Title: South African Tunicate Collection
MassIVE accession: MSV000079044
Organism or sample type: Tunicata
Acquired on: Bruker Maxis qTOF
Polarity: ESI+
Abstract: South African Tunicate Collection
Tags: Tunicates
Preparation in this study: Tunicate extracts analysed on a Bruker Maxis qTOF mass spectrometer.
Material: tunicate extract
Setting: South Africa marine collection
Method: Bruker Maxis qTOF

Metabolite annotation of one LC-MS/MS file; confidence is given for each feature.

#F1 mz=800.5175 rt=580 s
(146.982, 8%) "C2H5NaO4P+"
(184.074, 100%)
(185.075, 8%)
(331.268, 8%)
(354.365, 6%)
(364.262, 8%)
(379.195, 6%)
(405.296, 6%) "C23H42NaO4+"
(413.270, 8%)
(453.297, 6%)
(546.317, 11%)
(617.456, 12%)
(618.461, 8%)
(744.478, 6%)
(769.539, 6%)
(784.584, 6%)
(797.530, 8%)
(800.526, 16%) "precursor"
Assignment: Ion formula C44H76NNaO8P+; adduct and structure open. Likely class: Glycerophospholipids. Another ion of the same compound would help confirm this.

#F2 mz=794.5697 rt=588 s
(168.075, 7%)
(184.074, 100%) "C5H15NO4P+"
(185.076, 6%)
(186.080, 6%)
(337.102, 5%)
(367.182, 5%)
(405.310, 4%)
(483.308, 6%) "C23H48O8P+"
(609.490, 5%)
(777.511, 5%)
(779.617, 5%)
(790.601, 5%)
(792.411, 4%)
(792.526, 7%)
(794.565, 27%) "precursor"
Assignment: Ion formula C45H81NO8P+; adduct and structure open. Likely class: Glycerophospholipids.

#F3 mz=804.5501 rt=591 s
(121.098, 4%)
(168.077, 6%) "C5H15NO3P+"
(184.074, 100%) "C5H15NO4P+"
(185.078, 9%)
(277.180, 6%) "C17H25O3+"
(278.175, 5%) "C16H24NO3+"
(381.290, 5%)
(395.306, 5%)
(603.489, 5%)
(621.505, 7%)
(622.515, 6%)
(684.443, 4%)
(788.511, 13%)
(800.522, 5%)
(801.502, 6%)
(802.550, 6%)
(802.618, 6%)
(804.551, 30%) "precursor"
Assignment: [M+H]+ of PC 38:7, C46H78NO8P (rule-based lipid annotation).

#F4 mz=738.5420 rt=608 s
(124.997, 7%)
(184.074, 100%) "C5H15NO4P+"
(185.077, 12%)
(207.063, 6%)
(253.076, 13%)
(302.141, 7%) "C17H20NO4+"
(305.100, 6%)
(323.114, 6%)
(383.211, 18%)
(463.298, 7%) "C27H44O4P+"
(495.321, 7%) "C28H48O5P+"
(558.493, 6%)
(560.493, 9%)
(597.490, 10%)
(735.455, 9%)
(736.468, 6%)
(736.550, 6%)
(738.540, 38%) "precursor"
Assignment: ether phosphatidylcholine; PC O-34:5; C42H76NO7P; [M+H]+.

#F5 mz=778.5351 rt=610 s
(124.999, 7%) "C2H6O4P+"
(184.074, 100%) "C5H15NO4P+"
(185.079, 5%)
(337.107, 6%)
(463.307, 7%)
(465.307, 8%)
(725.437, 5%)
(774.580, 4%)
(776.521, 10%)
(778.536, 29%) "precursor"
Assignment: Fragments are those of a phosphatidylcholine. Mass fits PC 36:6, C44H76NO8P, as [M+H]+.

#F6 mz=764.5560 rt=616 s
(125.000, 7%) "C2H6O4P+"
(184.074, 100%) "C5H15NO4P+"
(185.073, 8%)
(196.076, 4%) "C13H10NO+"
(477.321, 7%)
(577.557, 5%) "C38H73O3+"
(703.430, 4%)
(760.580, 8%)
(764.557, 28%) "precursor"
Assignment: Lipid: PC O-36:6 (C44H78NO7P, [M+H]+).

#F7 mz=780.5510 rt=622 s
(125.000, 4%) "C2H6O4P+"
(184.074, 100%) "C5H15NO4P+"
(185.079, 13%)
(339.254, 5%) "C20H35O4+"
(365.217, 5%)
(477.317, 7%) "C28H46O4P+"
(776.520, 5%)
(776.599, 5%)
(777.519, 8%)
(777.575, 7%)
(778.536, 17%)
(780.548, 36%) "precursor"
Assignment: Fragments are those of a phosphatidylcholine. Mass fits PC 36:5, C44H78NO8P, as [M+H]+. Sum composition; the individual chains are not resolved.

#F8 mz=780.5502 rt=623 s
(124.999, 4%) "C2H6O4P+"
(184.074, 100%) "C5H15NO4P+"
(185.077, 5%)
(474.349, 7%)
(776.513, 6%)
(778.543, 7%)
(780.552, 29%) "precursor"
Assignment: Level 3: PC 36:5 | C44H78NO8P | [M+H]+.

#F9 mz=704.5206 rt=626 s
(124.998, 10%)
(129.055, 6%) "C6H9O3+"
(149.030, 5%)
(182.094, 6%) "C6H17NO3P+"
(184.026, 6%)
(184.074, 100%) "C5H15NO4P+"
(195.073, 5%)
(229.146, 6%)
(301.144, 8%)
(311.260, 16%) "C19H35O3+"
(312.258, 10%)
(337.106, 12%)
(393.295, 6%)
(413.265, 38%) "C19H42O7P+"
(414.269, 13%)
(451.309, 6%)
(555.803, 6%)
(704.521, 45%) "precursor"
Assignment: phosphatidylcholine; PC 30:1; C38H74NO8P; [M+H]+. Sum composition; the individual chains are not resolved.

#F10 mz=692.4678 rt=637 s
(134.030, 7%)
(182.080, 10%) "C9H12NO3+"
(184.075, 51%)
(200.095, 13%)
(211.060, 9%)
(228.090, 10%)
(284.151, 9%)
(340.208, 9%) "C25H26N+"
(360.328, 22%) "C24H42NO+"
(391.258, 8%)
(520.323, 29%) "C29H47NO5P+"
(611.467, 7%)
(632.447, 19%) "C37H63NO5P+ (loss of C2H4O2)"
(633.441, 8%)
(689.513, 51%)
(690.459, 10%)
(690.521, 28%)
(692.472, 100%) "precursor"
Assignment: Formula only (level 4): ion C39H67NO7P+; adduct uncertain.

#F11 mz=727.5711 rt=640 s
(98.988, 7%)
(110.106, 8%)
(168.074, 8%)
(184.075, 100%)
(185.076, 10%)
(257.222, 7%) "C14H29N2O2+"
(337.106, 24%)
(338.107, 13%)
(365.130, 9%)
(439.227, 8%)
(546.494, 9%)
(583.513, 7%)
(664.494, 7%)
(685.435, 44%)
(686.435, 18%)
(708.534, 18%)
(726.059, 7%)
(727.573, 32%) "precursor"
Assignment: Fragments are those of a sphingomyelin. Mass fits SM 36:3;O2, C41H79N2O6P, as [M+H]+. Sum composition; the individual chains are not resolved.

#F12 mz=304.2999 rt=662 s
(91.054, 5%) "C7H7+"
(149.098, 7%)
(212.239, 14%) "C14H30N+ (loss of C7H8)"
(213.237, 9%)
(304.301, 100%) "precursor"
Assignment: Ion formula C21H38N+; adduct and structure open. Likely class: Benzene and substituted derivatives.

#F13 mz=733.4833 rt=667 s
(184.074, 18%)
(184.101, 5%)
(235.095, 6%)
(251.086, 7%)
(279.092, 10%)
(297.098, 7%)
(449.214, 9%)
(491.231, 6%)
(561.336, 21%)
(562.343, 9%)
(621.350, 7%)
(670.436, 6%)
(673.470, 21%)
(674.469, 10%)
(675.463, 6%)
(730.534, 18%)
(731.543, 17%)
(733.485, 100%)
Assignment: Not annotated.

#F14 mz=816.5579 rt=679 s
(184.074, 35%) "C5H15NO4P+"
(259.097, 23%) "C15H15O4+"
(277.106, 18%)
(287.087, 14%)
(305.102, 43%)
(323.113, 48%)
(587.366, 13%)
(644.418, 15%)
(647.371, 12%) "C36H56O8P+"
(704.442, 14%)
(705.432, 12%)
(754.528, 13%)
(756.533, 20%) "C45H75NO6P+ (loss of C2H4O2)"
(759.499, 27%) "C44H72O8P+ (loss of C3H7N)"
(761.507, 12%) "C44H74O8P+ (loss of C3H5N)"
(813.560, 53%)
(814.555, 49%)
(816.555, 100%) "precursor"
Assignment: Formula only (level 4): ion C47H79NO8P+; adduct uncertain.

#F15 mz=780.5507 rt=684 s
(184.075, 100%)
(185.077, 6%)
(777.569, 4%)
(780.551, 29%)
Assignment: PC 36:5, C44H78NO8P, [M+H]+; phosphatidylcholine by its class-specific fragments.

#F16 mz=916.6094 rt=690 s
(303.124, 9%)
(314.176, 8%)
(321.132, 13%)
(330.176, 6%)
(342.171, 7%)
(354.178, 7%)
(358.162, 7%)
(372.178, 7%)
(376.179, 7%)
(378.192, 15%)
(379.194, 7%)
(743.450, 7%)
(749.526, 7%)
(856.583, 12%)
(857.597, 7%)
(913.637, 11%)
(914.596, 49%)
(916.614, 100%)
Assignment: Unassigned.

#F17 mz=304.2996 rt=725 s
(91.054, 7%) "C7H7+"
(212.239, 21%) "C14H30N+ (loss of C7H8)"
(289.129, 3%)
(302.287, 3%)
(304.302, 100%) "precursor"
Assignment: Ion formula C21H38N+; adduct and structure open. Likely class: Benzene and substituted derivatives.

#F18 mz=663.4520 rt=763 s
(327.082, 11%)
(383.141, 18%) "C22H24O4P+"
(439.203, 62%) "C26H32O4P+"
(440.204, 20%)
(495.267, 100%) "C30H40O4P+"
(496.267, 34%)
(497.272, 7%)
(551.326, 15%) "C34H48O4P+"
(552.330, 7%)
(607.387, 23%) "C38H56O4P+ (loss of C4H8)"
(608.393, 13%)
(663.454, 73%) "precursor"
Assignment: Neutral formula C42H63O4P ([M+H]+); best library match Tris(2,4-di-tert-butylphenyl)phosphate, SMILES CC(C)(C)c1ccc(OP(=O)(Oc2ccc(C(C)(C)C)cc2C(C)(C)C)Oc2ccc(C(C)(C)C)cc2C(C)(C)C)c(C(C)(C)C)c1. (Organic phosphoric acids and derivatives)

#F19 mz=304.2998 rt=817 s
(91.055, 8%) "C7H7+"
(212.239, 18%) "C14H30N+ (loss of C7H8)"
(213.240, 4%)
(220.044, 6%)
(220.172, 5%)
(304.300, 100%) "precursor"
Assignment: Ion formula C21H38N+; adduct and structure open. Likely class: Benzene and substituted derivatives.

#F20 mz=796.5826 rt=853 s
(103.965, 6%)
(146.978, 9%)
(184.074, 100%) "C5H15NO4P+"
(185.076, 17%)
(344.787, 7%)
(389.026, 5%)
(391.223, 5%) "C19H36O6P+"
(405.334, 7%) "C26H45O3+"
(702.793, 7%)
(715.278, 5%)
(759.413, 5%)
(792.589, 5%)
(793.543, 6%)
(793.580, 6%)
(793.619, 10%)
(793.946, 7%)
(794.550, 7%)
(796.589, 32%) "precursor"
Assignment: C45H83NO8P+; most likely C45H82NO8P as [M+H]+. No structure assigned. Likely class: Glycerophospholipids.
